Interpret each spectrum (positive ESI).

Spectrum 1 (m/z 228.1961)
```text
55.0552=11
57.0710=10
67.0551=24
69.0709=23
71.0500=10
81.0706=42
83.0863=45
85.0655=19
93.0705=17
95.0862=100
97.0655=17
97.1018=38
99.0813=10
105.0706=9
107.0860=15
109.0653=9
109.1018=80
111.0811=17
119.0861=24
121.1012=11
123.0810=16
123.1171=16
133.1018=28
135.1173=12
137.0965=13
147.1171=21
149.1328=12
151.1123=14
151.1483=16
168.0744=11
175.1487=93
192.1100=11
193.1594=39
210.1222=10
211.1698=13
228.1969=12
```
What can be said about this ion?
Composition C13H26NO2+; not identified further. Class: Fatty Acyls. Eluted at 14.0 min.
Peak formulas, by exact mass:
- 55.0552 C4H7+ loss of C9H19NO2
- 57.0710 C4H9+ loss of C9H17NO2
- 67.0551 C5H7+ loss of C8H19NO2
- 69.0709 C5H9+ loss of C8H17NO2
- 71.0500 C4H7O+ loss of C9H19NO
- 81.0706 C6H9+ loss of C7H17NO2
- 83.0863 C6H11+ loss of C7H15NO2
- 85.0655 C5H9O+ loss of C8H17NO
- 93.0705 C7H9+ loss of C6H17NO2
- 95.0862 C7H11+ loss of C6H15NO2
- 97.0655 C6H9O+ loss of C7H17NO
- 97.1018 C7H13+ loss of C6H13NO2
- 99.0813 C6H11O+ loss of C7H15NO
- 105.0706 C8H9+ loss of C5H17NO2
- 107.0860 C8H11+ loss of C5H15NO2
- 109.0653 C7H9O+ loss of C6H17NO
- 109.1018 C8H13+ loss of C5H13NO2
- 111.0811 C7H11O+ loss of C6H15NO
- 119.0861 C9H11+ loss of C4H15NO2
- 121.1012 C9H13+ loss of C4H13NO2
- 123.0810 C8H11O+ loss of C5H15NO
- 123.1171 C9H15+ loss of C4H11NO2
- 133.1018 C10H13+ loss of C3H13NO2
- 135.1173 C10H15+ loss of C3H11NO2
- 147.1171 C11H15+ loss of C2H11NO2
- 149.1328 C11H17+ loss of C2H9NO2
- 151.1123 C10H15O+ loss of C3H11NO
- 151.1483 C11H19+ loss of C2H7NO2
- 175.1487 C13H19+ loss of 2 H2O + NH3
- 193.1594 C13H21O+ loss of H2O + NH3
- 211.1698 C13H23O2+ loss of NH3
- 228.1969 C13H26NO2+ precursor

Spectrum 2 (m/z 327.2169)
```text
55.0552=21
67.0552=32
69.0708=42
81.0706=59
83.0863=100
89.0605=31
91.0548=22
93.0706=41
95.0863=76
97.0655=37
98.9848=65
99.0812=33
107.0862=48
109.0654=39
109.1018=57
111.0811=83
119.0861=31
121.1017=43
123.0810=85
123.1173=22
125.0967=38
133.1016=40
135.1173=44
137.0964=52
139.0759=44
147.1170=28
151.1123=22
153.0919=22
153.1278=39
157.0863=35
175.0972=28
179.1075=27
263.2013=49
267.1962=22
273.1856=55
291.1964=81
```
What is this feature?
Ion C18H31O5+, likely [M+H]+ of C18H30O5; structure open. Eluted at 14.2 min.
Peak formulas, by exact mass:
- 55.0552 C4H7+
- 67.0552 C5H7+
- 69.0708 C5H9+
- 81.0706 C6H9+
- 83.0863 C6H11+
- 91.0548 C7H7+
- 93.0706 C7H9+
- 95.0863 C7H11+
- 97.0655 C6H9O+
- 99.0812 C6H11O+
- 107.0862 C8H11+
- 109.0654 C7H9O+
- 109.1018 C8H13+
- 111.0811 C7H11O+
- 119.0861 C9H11+
- 121.1017 C9H13+
- 123.0810 C8H11O+
- 123.1173 C9H15+
- 125.0967 C8H13O+
- 133.1016 C10H13+ loss of C8H18O5
- 135.1173 C10H15+ loss of C8H16O5
- 137.0964 C9H13O+ loss of C9H18O4
- 139.0759 C8H11O2+ loss of C10H20O3
- 147.1170 C11H15+ loss of C7H16O5
- 151.1123 C10H15O+ loss of C8H16O4
- 153.0919 C9H13O2+ loss of C9H18O3
- 153.1278 C10H17O+ loss of C8H14O4
- 157.0863 C8H13O3+ loss of C10H18O2
- 175.0972 C8H15O4+ loss of C10H16O
- 179.1075 C11H15O2+ loss of C7H16O3
- 263.2013 C17H27O2+ loss of CH2O2 + H2O
- 267.1962 C16H27O3+ loss of C2H4O2
- 273.1856 C18H25O2+ loss of 3 H2O
- 291.1964 C18H27O3+ loss of 2 H2O

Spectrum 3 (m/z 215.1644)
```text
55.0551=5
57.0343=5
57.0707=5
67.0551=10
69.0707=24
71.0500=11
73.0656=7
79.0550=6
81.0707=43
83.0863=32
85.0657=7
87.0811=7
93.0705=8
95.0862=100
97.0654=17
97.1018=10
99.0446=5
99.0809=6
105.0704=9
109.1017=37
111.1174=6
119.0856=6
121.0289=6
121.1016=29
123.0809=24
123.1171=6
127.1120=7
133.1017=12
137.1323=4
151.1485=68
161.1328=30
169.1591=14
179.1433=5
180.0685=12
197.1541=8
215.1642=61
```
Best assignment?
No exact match. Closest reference: Dodecanedioic acid, O=C(O)CCCCCCCCCCC(=O)O ([M+H-H2O]+ 213.1485), shifted by +2.0157 (+H2). Ion formula C12H23O3+. The formula is firmer than the structure. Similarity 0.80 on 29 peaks. Eluted at 14.1 min.
Peak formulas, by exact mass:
- 55.0551 C4H7+ loss of C8H16O3
- 57.0343 C3H5O+ loss of C9H18O2
- 57.0707 C4H9+ loss of C8H14O3
- 67.0551 C5H7+ loss of C7H16O3
- 69.0707 C5H9+ loss of C7H14O3
- 71.0500 C4H7O+ loss of C8H16O2
- 73.0656 C4H9O+ loss of C8H14O2
- 79.0550 C6H7+ loss of C6H16O3
- 81.0707 C6H9+ loss of C6H14O3
- 83.0863 C6H11+ loss of C6H12O3
- 85.0657 C5H9O+ loss of C7H14O2
- 87.0811 C5H11O+ loss of C7H12O2
- 93.0705 C7H9+ loss of C5H14O3
- 95.0862 C7H11+ loss of C5H12O3
- 97.0654 C6H9O+ loss of C6H14O2
- 97.1018 C7H13+ loss of C5H10O3
- 99.0809 C6H11O+ loss of C6H12O2
- 105.0704 C8H9+ loss of C4H14O3
- 109.1017 C8H13+ loss of C4H10O3
- 111.1174 C8H15+ loss of C4H8O3
- 119.0856 C9H11+ loss of C3H12O3
- 121.1016 C9H13+ loss of C3H10O3
- 123.1171 C9H15+ loss of C3H8O3
- 127.1120 C8H15O+ loss of C4H8O2
- 133.1017 C10H13+ loss of C2H10O3
- 137.1323 C10H17+ loss of C2H6O3
- 151.1485 C11H19+ loss of CH2O2 + H2O
- 161.1328 C12H17+ loss of 3 H2O
- 169.1591 C11H21O+ loss of CH2O2
- 215.1642 C12H23O3+ precursor

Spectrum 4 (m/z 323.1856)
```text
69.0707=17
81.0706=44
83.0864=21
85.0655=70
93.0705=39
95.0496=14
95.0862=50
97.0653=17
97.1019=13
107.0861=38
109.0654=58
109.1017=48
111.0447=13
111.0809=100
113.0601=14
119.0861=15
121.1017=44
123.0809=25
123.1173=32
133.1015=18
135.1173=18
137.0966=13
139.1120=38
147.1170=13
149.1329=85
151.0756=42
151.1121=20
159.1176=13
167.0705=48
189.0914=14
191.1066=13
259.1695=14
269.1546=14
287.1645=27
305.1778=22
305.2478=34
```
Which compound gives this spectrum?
Composition C18H27O5+; not identified further. Eluted at 14.1 min.
Peak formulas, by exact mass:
- 69.0707 C5H9+
- 81.0706 C6H9+
- 83.0864 C6H11+
- 85.0655 C5H9O+
- 93.0705 C7H9+
- 95.0496 C6H7O+
- 95.0862 C7H11+
- 97.0653 C6H9O+
- 97.1019 C7H13+
- 107.0861 C8H11+
- 109.0654 C7H9O+
- 109.1017 C8H13+
- 111.0447 C6H7O2+
- 111.0809 C7H11O+
- 113.0601 C6H9O2+
- 119.0861 C9H11+
- 121.1017 C9H13+
- 123.0809 C8H11O+
- 123.1173 C9H15+
- 133.1015 C10H13+ loss of C8H14O5
- 135.1173 C10H15+ loss of C8H12O5
- 137.0966 C9H13O+ loss of C9H14O4
- 139.1120 C9H15O+ loss of C9H12O4
- 147.1170 C11H15+ loss of C7H12O5
- 149.1329 C11H17+ loss of C7H10O5
- 151.0756 C9H11O2+ loss of C9H16O3
- 151.1121 C10H15O+ loss of C8H12O4
- 159.1176 C12H15+ loss of C6H12O5
- 167.0705 C9H11O3+ loss of C9H16O2
- 189.0914 C12H13O2+ loss of C6H14O3
- 191.1066 C12H15O2+ loss of C6H12O3
- 259.1695 C17H23O2+ loss of CH2O2 + H2O
- 269.1546 C18H21O2+ loss of 3 H2O
- 287.1645 C18H23O3+ loss of 2 H2O

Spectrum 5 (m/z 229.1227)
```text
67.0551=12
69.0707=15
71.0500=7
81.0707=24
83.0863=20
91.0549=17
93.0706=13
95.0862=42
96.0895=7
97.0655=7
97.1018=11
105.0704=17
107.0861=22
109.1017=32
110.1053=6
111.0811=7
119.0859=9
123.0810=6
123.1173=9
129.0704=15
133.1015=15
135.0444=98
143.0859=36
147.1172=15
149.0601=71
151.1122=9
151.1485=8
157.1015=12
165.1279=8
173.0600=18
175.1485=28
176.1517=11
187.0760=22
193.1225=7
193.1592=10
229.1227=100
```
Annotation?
Composition C15H17O2+; not identified further. Eluted at 14.1 min.
Peak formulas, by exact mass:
- 67.0551 C5H7+ loss of C10H10O2
- 69.0707 C5H9+ loss of C10H8O2
- 71.0500 C4H7O+ loss of C11H10O
- 81.0707 C6H9+ loss of C9H8O2
- 83.0863 C6H11+ loss of C9H6O2
- 91.0549 C7H7+ loss of C8H10O2
- 93.0706 C7H9+ loss of C8H8O2
- 95.0862 C7H11+ loss of C8H6O2
- 97.0655 C6H9O+ loss of C9H8O
- 97.1018 C7H13+ loss of C8H4O2
- 105.0704 C8H9+ loss of C7H8O2
- 107.0861 C8H11+ loss of C7H6O2
- 109.1017 C8H13+ loss of C7H4O2
- 111.0811 C7H11O+ loss of C8H6O
- 119.0859 C9H11+ loss of C6H6O2
- 123.0810 C8H11O+ loss of C7H6O
- 129.0704 C10H9+ loss of C5H8O2
- 133.1015 C10H13+ loss of C5H4O2
- 135.0444 C8H7O2+ loss of C7H10
- 143.0859 C11H11+ loss of C4H6O2
- 147.1172 C11H15+ loss of C4H2O2
- 149.0601 C9H9O2+ loss of C6H8
- 157.1015 C12H13+ loss of C3H4O2
- 173.0600 C11H9O2+ loss of C4H8
- 187.0760 C12H11O2+ loss of C3H6
- 229.1227 C15H17O2+ precursor

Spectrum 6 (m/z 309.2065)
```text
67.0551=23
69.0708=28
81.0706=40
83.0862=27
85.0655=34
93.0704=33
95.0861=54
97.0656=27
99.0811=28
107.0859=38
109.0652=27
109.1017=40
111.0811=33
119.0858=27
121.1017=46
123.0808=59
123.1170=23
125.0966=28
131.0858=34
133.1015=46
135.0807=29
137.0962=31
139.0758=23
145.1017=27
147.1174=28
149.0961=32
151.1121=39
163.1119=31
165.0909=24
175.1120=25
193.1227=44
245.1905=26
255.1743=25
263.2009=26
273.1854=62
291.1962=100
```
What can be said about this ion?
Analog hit: FA 18:2;O3 | [M+H-H2O]+ | delta -2.0157 | -H2. That gives C18H29O4+. The scaffold is a hypothesis. Eluted at 14.1 min.
Peak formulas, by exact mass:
- 67.0551 C5H7+
- 69.0708 C5H9+
- 81.0706 C6H9+
- 83.0862 C6H11+
- 93.0704 C7H9+
- 95.0861 C7H11+
- 97.0656 C6H9O+
- 107.0859 C8H11+
- 109.0652 C7H9O+
- 109.1017 C8H13+
- 111.0811 C7H11O+ loss of C11H18O3
- 119.0858 C9H11+ loss of C9H18O4
- 121.1017 C9H13+ loss of C9H16O4
- 123.0808 C8H11O+ loss of C10H18O3
- 123.1170 C9H15+ loss of C9H14O4
- 125.0966 C8H13O+ loss of C10H16O3
- 131.0858 C10H11+ loss of C8H18O4
- 133.1015 C10H13+ loss of C8H16O4
- 135.0807 C9H11O+ loss of C9H18O3
- 137.0962 C9H13O+ loss of C9H16O3
- 145.1017 C11H13+ loss of C7H16O4
- 147.1174 C11H15+ loss of C7H14O4
- 149.0961 C10H13O+ loss of C8H16O3
- 151.1121 C10H15O+ loss of C8H14O3
- 163.1119 C11H15O+ loss of C7H14O3
- 175.1120 C12H15O+ loss of C6H14O3
- 193.1227 C12H17O2+ loss of C6H12O2
- 255.1743 C18H23O+ loss of 3 H2O
- 273.1854 C18H25O2+ loss of 2 H2O
- 291.1962 C18H27O3+ loss of H2O

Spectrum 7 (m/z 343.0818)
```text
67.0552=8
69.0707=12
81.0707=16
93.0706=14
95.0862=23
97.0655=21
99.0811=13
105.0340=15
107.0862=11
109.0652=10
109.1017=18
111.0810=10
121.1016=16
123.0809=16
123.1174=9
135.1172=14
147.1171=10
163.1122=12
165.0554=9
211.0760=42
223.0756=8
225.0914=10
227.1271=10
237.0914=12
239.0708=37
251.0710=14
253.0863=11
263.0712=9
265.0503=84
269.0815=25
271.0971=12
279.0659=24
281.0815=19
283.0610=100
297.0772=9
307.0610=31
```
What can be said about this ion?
Ion C18H15O7+, likely [M+H]+ of C18H14O7; structure open. Eluted at 14.0 min.
Peak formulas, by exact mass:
- 67.0552 C5H7+
- 81.0707 C6H9+
- 93.0706 C7H9+
- 97.0655 C6H9O+
- 105.0340 C7H5O+
- 109.0652 C7H9O+
- 165.0554 C9H9O3+ loss of C9H6O4
- 211.0760 C14H11O2+ loss of C4H4O5
- 223.0756 C15H11O2+ loss of C3H4O5
- 225.0914 C15H13O2+ loss of C3H2O5
- 237.0914 C16H13O2+ loss of C2H2O5
- 239.0708 C15H11O3+ loss of C3H4O4
- 251.0710 C16H11O3+ loss of C2H4O4
- 253.0863 C16H13O3+ loss of C2H2O4
- 263.0712 C17H11O3+ loss of CH4O4
- 265.0503 C16H9O4+ loss of C2H6O3
- 269.0815 C16H13O4+ loss of C2H2O3
- 271.0971 C16H15O4+ loss of C2O3
- 279.0659 C17H11O4+ loss of CH2O2 + H2O
- 281.0815 C17H13O4+ loss of CH2O3
- 283.0610 C16H11O5+ loss of C2H4O2
- 297.0772 C17H13O5+ loss of CH2O2
- 307.0610 C18H11O5+ loss of 2 H2O

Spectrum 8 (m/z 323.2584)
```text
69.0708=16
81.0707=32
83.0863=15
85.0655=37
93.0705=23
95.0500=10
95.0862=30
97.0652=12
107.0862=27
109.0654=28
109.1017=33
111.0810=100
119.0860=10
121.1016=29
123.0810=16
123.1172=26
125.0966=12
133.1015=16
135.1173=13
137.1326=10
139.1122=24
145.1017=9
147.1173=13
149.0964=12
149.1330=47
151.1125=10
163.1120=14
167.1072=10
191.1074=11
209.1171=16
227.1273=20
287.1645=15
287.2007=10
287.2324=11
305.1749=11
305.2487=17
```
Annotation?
Composition C20H35O3+; not identified further. Eluted at 13.9 min.
Peak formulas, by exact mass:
- 69.0708 C5H9+
- 81.0707 C6H9+
- 83.0863 C6H11+
- 85.0655 C5H9O+
- 93.0705 C7H9+
- 95.0500 C6H7O+
- 95.0862 C7H11+
- 97.0652 C6H9O+
- 107.0862 C8H11+
- 109.0654 C7H9O+
- 109.1017 C8H13+
- 111.0810 C7H11O+
- 119.0860 C9H11+
- 121.1016 C9H13+
- 123.0810 C8H11O+
- 123.1172 C9H15+
- 125.0966 C8H13O+ loss of C12H22O2
- 133.1015 C10H13+ loss of C10H22O3
- 135.1173 C10H15+ loss of C10H20O3
- 137.1326 C10H17+ loss of C10H18O3
- 139.1122 C9H15O+ loss of C11H20O2
- 145.1017 C11H13+ loss of C9H22O3
- 147.1173 C11H15+ loss of C9H20O3
- 149.0964 C10H13O+ loss of C10H22O2
- 149.1330 C11H17+ loss of C9H18O3
- 151.1125 C10H15O+ loss of C10H20O2
- 163.1120 C11H15O+ loss of C9H20O2
- 167.1072 C10H15O2+ loss of C10H20O
- 305.2487 C20H33O2+ loss of H2O

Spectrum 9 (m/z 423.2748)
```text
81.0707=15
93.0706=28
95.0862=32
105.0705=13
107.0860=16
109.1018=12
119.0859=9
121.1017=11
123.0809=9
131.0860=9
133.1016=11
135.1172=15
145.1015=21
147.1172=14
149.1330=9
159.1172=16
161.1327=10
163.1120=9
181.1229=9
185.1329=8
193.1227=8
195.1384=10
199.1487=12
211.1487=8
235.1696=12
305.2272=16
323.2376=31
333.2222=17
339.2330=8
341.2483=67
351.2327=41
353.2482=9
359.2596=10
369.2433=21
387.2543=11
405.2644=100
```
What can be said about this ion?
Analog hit: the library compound | CC(CCC(=O)O)C1CCC2C3C(=O)C(O)C4CC(O)CCC4(C)C3CCC12C | [M+H]+ | delta +15.9949 | +O. Ion C24H39O6+, neutral C24H38O6. The link is tentative. Eluted at 14.0 min.
Peak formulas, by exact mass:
- 81.0707 C6H9+
- 93.0706 C7H9+
- 95.0862 C7H11+
- 105.0705 C8H9+
- 107.0860 C8H11+
- 109.1018 C8H13+
- 119.0859 C9H11+
- 121.1017 C9H13+
- 123.0809 C8H11O+
- 131.0860 C10H11+
- 133.1016 C10H13+
- 135.1172 C10H15+
- 145.1015 C11H13+
- 147.1172 C11H15+
- 149.1330 C11H17+
- 159.1172 C12H15+
- 161.1327 C12H17+
- 163.1120 C11H15O+
- 181.1229 C11H17O2+
- 185.1329 C14H17+
- 193.1227 C12H17O2+
- 195.1384 C12H19O2+
- 199.1487 C15H19+
- 211.1487 C16H19+
- 323.2376 C23H31O+ loss of CH8O5
- 333.2222 C24H29O+ loss of H10O5
- 339.2330 C23H31O2+ loss of CH8O4
- 341.2483 C23H33O2+ loss of CH6O4
- 351.2327 C24H31O2+ loss of H8O4
- 359.2596 C23H35O3+ loss of CH2O2 + H2O
- 369.2433 C24H33O3+ loss of 3 H2O
- 387.2543 C24H35O4+ loss of 2 H2O
- 405.2644 C24H37O5+ loss of H2O

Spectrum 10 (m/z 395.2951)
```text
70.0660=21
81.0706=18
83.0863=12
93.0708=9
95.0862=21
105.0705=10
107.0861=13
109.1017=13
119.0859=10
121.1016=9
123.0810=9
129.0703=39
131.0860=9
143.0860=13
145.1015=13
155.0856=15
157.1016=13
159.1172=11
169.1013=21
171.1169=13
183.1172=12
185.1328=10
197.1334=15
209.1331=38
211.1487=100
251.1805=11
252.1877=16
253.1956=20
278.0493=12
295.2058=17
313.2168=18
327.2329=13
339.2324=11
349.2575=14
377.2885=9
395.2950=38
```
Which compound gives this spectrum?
Formula only (level 4): ion C27H39O2+; adduct uncertain. Eluted at 14.0 min.
Peak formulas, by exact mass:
- 81.0706 C6H9+
- 83.0863 C6H11+
- 93.0708 C7H9+
- 95.0862 C7H11+
- 105.0705 C8H9+
- 107.0861 C8H11+
- 109.1017 C8H13+
- 119.0859 C9H11+
- 121.1016 C9H13+
- 123.0810 C8H11O+
- 129.0703 C10H9+
- 131.0860 C10H11+
- 143.0860 C11H11+
- 145.1015 C11H13+
- 155.0856 C12H11+
- 157.1016 C12H13+
- 159.1172 C12H15+
- 169.1013 C13H13+
- 171.1169 C13H15+
- 183.1172 C14H15+
- 185.1328 C14H17+
- 197.1334 C15H17+ loss of C12H22O2
- 209.1331 C16H17+ loss of C11H22O2
- 211.1487 C16H19+ loss of C11H20O2
- 251.1805 C19H23+ loss of C8H16O2
- 252.1877 C19H24+•
- 253.1956 C19H25+ loss of C8H14O2
- 295.2058 C21H27O+ loss of C6H12O
- 313.2168 C21H29O2+ loss of C6H10
- 327.2329 C22H31O2+ loss of C5H8
- 339.2324 C23H31O2+ loss of C4H8
- 395.2950 C27H39O2+ precursor

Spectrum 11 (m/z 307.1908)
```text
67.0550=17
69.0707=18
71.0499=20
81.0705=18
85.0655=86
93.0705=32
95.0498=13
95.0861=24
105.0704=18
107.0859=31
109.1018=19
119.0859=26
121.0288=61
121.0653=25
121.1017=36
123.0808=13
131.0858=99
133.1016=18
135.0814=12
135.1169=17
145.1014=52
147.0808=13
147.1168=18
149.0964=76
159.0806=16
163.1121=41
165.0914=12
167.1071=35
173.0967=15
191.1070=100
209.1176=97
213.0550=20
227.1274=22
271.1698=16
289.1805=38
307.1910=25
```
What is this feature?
Composition C18H27O4+; not identified further. Eluted at 14.1 min.
Peak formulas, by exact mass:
- 67.0550 C5H7+
- 69.0707 C5H9+
- 71.0499 C4H7O+
- 81.0705 C6H9+
- 85.0655 C5H9O+
- 93.0705 C7H9+
- 95.0498 C6H7O+
- 95.0861 C7H11+
- 105.0704 C8H9+
- 107.0859 C8H11+
- 109.1018 C8H13+ loss of C10H14O4
- 119.0859 C9H11+ loss of C9H16O4
- 121.0288 C7H5O2+ loss of C11H22O2
- 121.0653 C8H9O+ loss of C10H18O3
- 121.1017 C9H13+ loss of C9H14O4
- 123.0808 C8H11O+ loss of C10H16O3
- 131.0858 C10H11+ loss of C8H16O4
- 133.1016 C10H13+ loss of C8H14O4
- 135.0814 C9H11O+ loss of C9H16O3
- 135.1169 C10H15+ loss of C8H12O4
- 145.1014 C11H13+ loss of C7H14O4
- 147.0808 C10H11O+ loss of C8H16O3
- 147.1168 C11H15+ loss of C7H12O4
- 149.0964 C10H13O+ loss of C8H14O3
- 159.0806 C11H11O+ loss of C7H16O3
- 163.1121 C11H15O+ loss of C7H12O3
- 165.0914 C10H13O2+ loss of C8H14O2
- 167.1071 C10H15O2+ loss of C8H12O2
- 173.0967 C12H13O+ loss of C6H14O3
- 191.1070 C12H15O2+ loss of C6H12O2
- 209.1176 C12H17O3+ loss of C6H10O
- 271.1698 C18H23O2+ loss of 2 H2O
- 289.1805 C18H25O3+ loss of H2O
- 307.1910 C18H27O4+ precursor

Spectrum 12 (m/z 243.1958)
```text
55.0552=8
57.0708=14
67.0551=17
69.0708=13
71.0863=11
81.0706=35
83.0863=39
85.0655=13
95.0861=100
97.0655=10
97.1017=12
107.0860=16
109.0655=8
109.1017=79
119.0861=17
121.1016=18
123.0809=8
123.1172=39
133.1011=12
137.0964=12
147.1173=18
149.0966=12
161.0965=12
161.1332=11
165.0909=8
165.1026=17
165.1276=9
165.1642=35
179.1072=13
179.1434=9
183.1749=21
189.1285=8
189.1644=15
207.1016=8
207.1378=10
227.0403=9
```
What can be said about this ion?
Composition C14H27O3+; not identified further. Eluted at 14.1 min.
Structure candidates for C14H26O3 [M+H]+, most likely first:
- 15% [(Z)-12-hydroxydodec-9-enyl] acetate, CC(=O)OCCCCCCCCC=CCCO
- 85% something else
Peak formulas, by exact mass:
- 55.0552 C4H7+ loss of C10H20O3
- 57.0708 C4H9+ loss of C10H18O3
- 67.0551 C5H7+ loss of C9H20O3
- 69.0708 C5H9+ loss of C9H18O3
- 71.0863 C5H11+ loss of C9H16O3
- 81.0706 C6H9+ loss of C8H18O3
- 83.0863 C6H11+ loss of C8H16O3
- 85.0655 C5H9O+ loss of C9H18O2
- 95.0861 C7H11+ loss of C7H16O3
- 97.0655 C6H9O+ loss of C8H18O2
- 97.1017 C7H13+ loss of C7H14O3
- 107.0860 C8H11+ loss of C6H16O3
- 109.0655 C7H9O+ loss of C7H18O2
- 109.1017 C8H13+ loss of C6H14O3
- 119.0861 C9H11+ loss of C5H16O3
- 121.1016 C9H13+ loss of C5H14O3
- 123.0809 C8H11O+ loss of C6H16O2
- 123.1172 C9H15+ loss of C5H12O3
- 133.1011 C10H13+ loss of C4H14O3
- 147.1173 C11H15+ loss of C3H12O3
- 161.1332 C12H17+ loss of C2H10O3
- 165.1276 C11H17O+ loss of C3H10O2
- 165.1642 C12H21+ loss of C2H6O3
- 179.1434 C12H19O+ loss of C2H8O2
- 183.1749 C12H23O+ loss of C2H4O2
- 189.1644 C14H21+ loss of 3 H2O

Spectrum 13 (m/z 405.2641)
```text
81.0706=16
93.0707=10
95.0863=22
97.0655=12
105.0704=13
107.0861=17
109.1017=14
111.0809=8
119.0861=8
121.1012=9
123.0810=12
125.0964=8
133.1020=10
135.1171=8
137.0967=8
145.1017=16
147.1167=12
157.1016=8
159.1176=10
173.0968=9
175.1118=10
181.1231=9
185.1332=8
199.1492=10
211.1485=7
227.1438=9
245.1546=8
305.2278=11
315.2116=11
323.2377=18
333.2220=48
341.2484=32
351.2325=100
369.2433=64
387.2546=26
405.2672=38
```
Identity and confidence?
Ion C24H37O5+, likely [M+H]+ of C24H36O5; structure open. Class: Steroids and steroid derivatives. Eluted at 14.2 min.
Structure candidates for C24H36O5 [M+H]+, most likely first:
- 15% 12alpha-hydroxy-3,7-diketocholanic acid, CC(CCC(=O)O)C1CCC2C3C(=O)CC4CC(=O)CCC4(C)C3CC(O)C12C
- 9% 3alpha,12alpha-Dihydroxy-6-oxo-5beta-chol-7-en-24-oic Acid, CC(CCC(=O)O)C1CCC2C3=CC(=O)C4CC(O)CCC4(C)C3CC(O)C21C
- 4% 6,7-diketolithocholic acid, CC(CCC(=O)O)C1CCC2C3C(=O)C(=O)C4CC(O)CCC4(C)C3CCC12C
- 4% 3alpha-Hydroxy-1,7-dioxo-5beta-cholan-24-oic Acid, CC(CCC(=O)O)C1CCC2C3C(=O)CC4CC(O)CC(=O)C4(C)C3CCC12C
- 3% 2beta,3beta-Dihydroxy-6-oxo-5alpha-chol-7-en-24-oic acid, CC(CCC(=O)O)C1CCC2C3=CC(=O)C4CC(O)C(O)CC4(C)C3CCC21C
- 65% something else
Peak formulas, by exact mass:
- 81.0706 C6H9+
- 93.0707 C7H9+
- 95.0863 C7H11+
- 97.0655 C6H9O+
- 105.0704 C8H9+
- 107.0861 C8H11+
- 109.1017 C8H13+
- 111.0809 C7H11O+
- 119.0861 C9H11+
- 121.1012 C9H13+
- 123.0810 C8H11O+
- 125.0964 C8H13O+
- 133.1020 C10H13+
- 135.1171 C10H15+
- 137.0967 C9H13O+
- 145.1017 C11H13+
- 147.1167 C11H15+
- 157.1016 C12H13+
- 159.1176 C12H15+
- 173.0968 C12H13O+
- 175.1118 C12H15O+
- 181.1231 C11H17O2+
- 185.1332 C14H17+
- 199.1492 C15H19+
- 211.1485 C16H19+ loss of C8H18O5
- 227.1438 C16H19O+ loss of C8H18O4
- 245.1546 C16H21O2+ loss of C8H16O3
- 305.2278 C23H29+ loss of CH8O5
- 315.2116 C24H27+ loss of H10O5
- 323.2377 C23H31O+ loss of CH6O4
- 333.2220 C24H29O+ loss of H8O4
- 341.2484 C23H33O2+ loss of CH2O2 + H2O
- 351.2325 C24H31O2+ loss of 3 H2O
- 369.2433 C24H33O3+ loss of 2 H2O
- 387.2546 C24H35O4+ loss of H2O
- 405.2672 C24H37O5+ precursor

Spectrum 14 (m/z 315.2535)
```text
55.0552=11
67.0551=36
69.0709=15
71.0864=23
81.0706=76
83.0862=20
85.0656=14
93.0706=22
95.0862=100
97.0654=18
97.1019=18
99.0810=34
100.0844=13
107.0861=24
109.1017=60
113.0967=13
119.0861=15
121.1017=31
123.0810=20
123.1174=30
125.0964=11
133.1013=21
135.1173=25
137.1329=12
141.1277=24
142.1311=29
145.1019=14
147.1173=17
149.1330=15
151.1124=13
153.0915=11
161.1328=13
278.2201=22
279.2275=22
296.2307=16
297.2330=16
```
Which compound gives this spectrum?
Ion C18H35O4+, likely [M+H]+ of C18H34O4; structure open. Eluted at 14.1 min.
Peak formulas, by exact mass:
- 55.0552 C4H7+
- 67.0551 C5H7+
- 69.0709 C5H9+
- 71.0864 C5H11+
- 81.0706 C6H9+
- 83.0862 C6H11+
- 85.0656 C5H9O+
- 93.0706 C7H9+
- 95.0862 C7H11+
- 97.0654 C6H9O+
- 97.1019 C7H13+
- 99.0810 C6H11O+
- 107.0861 C8H11+
- 109.1017 C8H13+
- 113.0967 C7H13O+
- 119.0861 C9H11+ loss of C9H24O4
- 121.1017 C9H13+ loss of C9H22O4
- 123.0810 C8H11O+ loss of C10H24O3
- 123.1174 C9H15+ loss of C9H20O4
- 125.0964 C8H13O+ loss of C10H22O3
- 133.1013 C10H13+ loss of C8H22O4
- 135.1173 C10H15+ loss of C8H20O4
- 137.1329 C10H17+ loss of C8H18O4
- 141.1277 C9H17O+ loss of C9H18O3
- 145.1019 C11H13+ loss of C7H22O4
- 147.1173 C11H15+ loss of C7H20O4
- 149.1330 C11H17+ loss of C7H18O4
- 151.1124 C10H15O+ loss of C8H20O3
- 153.0915 C9H13O2+ loss of C9H22O2
- 161.1328 C12H17+ loss of C6H18O4

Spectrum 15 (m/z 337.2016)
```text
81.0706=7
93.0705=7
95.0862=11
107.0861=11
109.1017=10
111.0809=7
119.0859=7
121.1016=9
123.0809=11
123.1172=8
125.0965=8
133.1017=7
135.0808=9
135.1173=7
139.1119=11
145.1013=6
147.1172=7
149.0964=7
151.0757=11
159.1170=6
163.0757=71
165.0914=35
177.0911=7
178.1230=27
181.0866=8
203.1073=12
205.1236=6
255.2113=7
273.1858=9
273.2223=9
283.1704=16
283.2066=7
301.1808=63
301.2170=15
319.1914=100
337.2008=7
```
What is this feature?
Composition C19H29O5+; not identified further. Eluted at 14.0 min.
Peak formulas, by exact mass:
- 81.0706 C6H9+
- 93.0705 C7H9+
- 95.0862 C7H11+
- 107.0861 C8H11+
- 109.1017 C8H13+
- 111.0809 C7H11O+
- 119.0859 C9H11+
- 121.1016 C9H13+
- 123.0809 C8H11O+
- 123.1172 C9H15+
- 125.0965 C8H13O+
- 133.1017 C10H13+
- 135.0808 C9H11O+
- 135.1173 C10H15+
- 139.1119 C9H15O+ loss of C10H14O4
- 145.1013 C11H13+ loss of C8H16O5
- 147.1172 C11H15+ loss of C8H14O5
- 149.0964 C10H13O+ loss of C9H16O4
- 151.0757 C9H11O2+ loss of C10H18O3
- 159.1170 C12H15+ loss of C7H14O5
- 163.0757 C10H11O2+ loss of C9H18O3
- 165.0914 C10H13O2+ loss of C9H16O3
- 177.0911 C11H13O2+ loss of C8H16O3
- 181.0866 C10H13O3+ loss of C9H16O2
- 203.1073 C13H15O2+ loss of C6H14O3
- 205.1236 C13H17O2+ loss of C6H12O3
- 273.1858 C18H25O2+ loss of CH2O2 + H2O
- 283.1704 C19H23O2+ loss of 3 H2O
- 301.1808 C19H25O3+ loss of 2 H2O
- 319.1914 C19H27O4+ loss of H2O
- 337.2008 C19H29O5+ precursor

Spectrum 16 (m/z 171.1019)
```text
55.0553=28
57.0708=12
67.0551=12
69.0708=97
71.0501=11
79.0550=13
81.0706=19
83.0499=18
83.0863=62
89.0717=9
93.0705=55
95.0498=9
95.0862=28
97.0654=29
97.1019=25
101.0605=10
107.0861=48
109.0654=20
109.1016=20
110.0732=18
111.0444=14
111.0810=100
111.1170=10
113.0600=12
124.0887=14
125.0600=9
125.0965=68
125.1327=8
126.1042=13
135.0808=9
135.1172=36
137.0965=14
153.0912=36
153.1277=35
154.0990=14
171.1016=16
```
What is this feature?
Ion C9H15O3+, likely [M+H]+ of C9H14O3; structure open. Eluted at 14.0 min.
Structure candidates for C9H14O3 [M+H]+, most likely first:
- 18% 4-hydroxybut-2-enyl 2-methylbut-2-enoate, CC=C(C)C(=O)OCC=CCO
- 4% [(Z)-hex-2-enyl] 2-oxopropanoate, CCCC=CCOC(=O)C(C)=O
- 78% something else
Peak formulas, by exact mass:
- 55.0553 C4H7+ loss of C5H8O3
- 57.0708 C4H9+ loss of C5H6O3
- 67.0551 C5H7+ loss of C4H8O3
- 69.0708 C5H9+ loss of C4H6O3
- 71.0501 C4H7O+ loss of C5H8O2
- 79.0550 C6H7+ loss of C3H8O3
- 81.0706 C6H9+ loss of C3H6O3
- 83.0499 C5H7O+ loss of C4H8O2
- 83.0863 C6H11+ loss of C3H4O3
- 93.0705 C7H9+ loss of C2H6O3
- 95.0498 C6H7O+ loss of C3H8O2
- 95.0862 C7H11+ loss of C2H4O3
- 97.0654 C6H9O+ loss of C3H6O2
- 97.1019 C7H13+ loss of C2H2O3
- 101.0605 C5H9O2+ loss of C4H6O
- 107.0861 C8H11+ loss of CH2O2 + H2O
- 109.0654 C7H9O+ loss of C2H6O2
- 109.1016 C8H13+ loss of CH2O3
- 111.0444 C6H7O2+ loss of C3H8O
- 111.0810 C7H11O+ loss of C2H4O2
- 113.0600 C6H9O2+ loss of C3H6O
- 125.0600 C7H9O2+ loss of C2H6O
- 125.0965 C8H13O+ loss of CH2O2
- 135.0808 C9H11O+ loss of 2 H2O
- 153.0912 C9H13O2+ loss of H2O
- 171.1016 C9H15O3+ precursor

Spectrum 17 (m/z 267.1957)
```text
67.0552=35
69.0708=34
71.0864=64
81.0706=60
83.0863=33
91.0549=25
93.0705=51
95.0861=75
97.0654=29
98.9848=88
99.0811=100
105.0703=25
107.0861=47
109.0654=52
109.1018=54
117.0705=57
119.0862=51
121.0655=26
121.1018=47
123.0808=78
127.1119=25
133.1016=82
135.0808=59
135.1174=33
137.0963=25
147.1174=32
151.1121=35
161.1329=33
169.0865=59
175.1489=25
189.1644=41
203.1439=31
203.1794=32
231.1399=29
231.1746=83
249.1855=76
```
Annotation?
Composition C16H27O3+; not identified further. Eluted at 14.1 min.
Peak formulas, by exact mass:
- 67.0552 C5H7+
- 69.0708 C5H9+ loss of C11H18O3
- 71.0864 C5H11+ loss of C11H16O3
- 81.0706 C6H9+ loss of C10H18O3
- 83.0863 C6H11+ loss of C10H16O3
- 91.0549 C7H7+ loss of C9H20O3
- 93.0705 C7H9+ loss of C9H18O3
- 95.0861 C7H11+ loss of C9H16O3
- 97.0654 C6H9O+ loss of C10H18O2
- 99.0811 C6H11O+ loss of C10H16O2
- 105.0703 C8H9+ loss of C8H18O3
- 107.0861 C8H11+ loss of C8H16O3
- 109.0654 C7H9O+ loss of C9H18O2
- 109.1018 C8H13+ loss of C8H14O3
- 117.0705 C9H9+ loss of C7H18O3
- 119.0862 C9H11+ loss of C7H16O3
- 121.0655 C8H9O+ loss of C8H18O2
- 121.1018 C9H13+ loss of C7H14O3
- 123.0808 C8H11O+ loss of C8H16O2
- 127.1119 C8H15O+ loss of C8H12O2
- 133.1016 C10H13+ loss of C6H14O3
- 135.0808 C9H11O+ loss of C7H16O2
- 135.1174 C10H15+ loss of C6H12O3
- 137.0963 C9H13O+ loss of C7H14O2
- 147.1174 C11H15+ loss of C5H12O3
- 151.1121 C10H15O+ loss of C6H12O2
- 161.1329 C12H17+ loss of C4H10O3
- 169.0865 C9H13O3+ loss of C7H14
- 175.1489 C13H19+ loss of C3H8O3
- 189.1644 C14H21+ loss of C2H6O3
- 203.1439 C14H19O+ loss of C2H8O2
- 203.1794 C15H23+ loss of CH2O2 + H2O
- 231.1746 C16H23O+ loss of 2 H2O
- 249.1855 C16H25O2+ loss of H2O

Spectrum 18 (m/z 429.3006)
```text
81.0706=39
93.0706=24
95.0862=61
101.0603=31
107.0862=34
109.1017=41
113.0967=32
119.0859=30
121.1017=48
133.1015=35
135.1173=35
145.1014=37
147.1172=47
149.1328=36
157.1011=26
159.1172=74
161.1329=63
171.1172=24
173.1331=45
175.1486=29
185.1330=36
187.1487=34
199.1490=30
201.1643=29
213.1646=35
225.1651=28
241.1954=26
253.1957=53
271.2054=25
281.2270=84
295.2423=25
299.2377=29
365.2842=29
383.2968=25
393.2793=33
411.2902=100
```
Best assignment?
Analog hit: Muricholic acid | CC(CCC(=O)O)C1CCC2C3C(O)C(O)C4CC(O)CCC4(C)C3CCC12C | [M+H-2H2O]+ | delta +56.0262 | +C3H4O. That gives C27H41O4+. The formula is firmer than the structure. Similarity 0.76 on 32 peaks. Eluted at 14.0 min.
Peak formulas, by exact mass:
- 81.0706 C6H9+
- 93.0706 C7H9+
- 95.0862 C7H11+
- 101.0603 C5H9O2+
- 107.0862 C8H11+
- 109.1017 C8H13+
- 119.0859 C9H11+
- 121.1017 C9H13+
- 133.1015 C10H13+
- 135.1173 C10H15+
- 145.1014 C11H13+
- 147.1172 C11H15+
- 149.1328 C11H17+
- 157.1011 C12H13+
- 159.1172 C12H15+
- 161.1329 C12H17+
- 173.1331 C13H17+
- 175.1486 C13H19+
- 185.1330 C14H17+
- 187.1487 C14H19+
- 199.1490 C15H19+
- 213.1646 C16H21+
- 241.1954 C18H25+ loss of C9H16O4
- 393.2793 C27H37O2+ loss of 2 H2O
- 411.2902 C27H39O3+ loss of H2O

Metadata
Organism or sample type: Mus musculus
Mass spectrometer: Q-Exactive
Preparation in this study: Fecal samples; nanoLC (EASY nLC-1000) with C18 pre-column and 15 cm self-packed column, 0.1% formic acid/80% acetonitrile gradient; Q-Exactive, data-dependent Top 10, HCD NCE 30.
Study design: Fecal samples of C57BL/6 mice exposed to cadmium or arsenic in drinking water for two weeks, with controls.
Medium: drinking water
Material: feces
Time: 2 weeks exposure
Strain: C57BL/6
Method: nanoLC Q-Exactive positive DDA
Study: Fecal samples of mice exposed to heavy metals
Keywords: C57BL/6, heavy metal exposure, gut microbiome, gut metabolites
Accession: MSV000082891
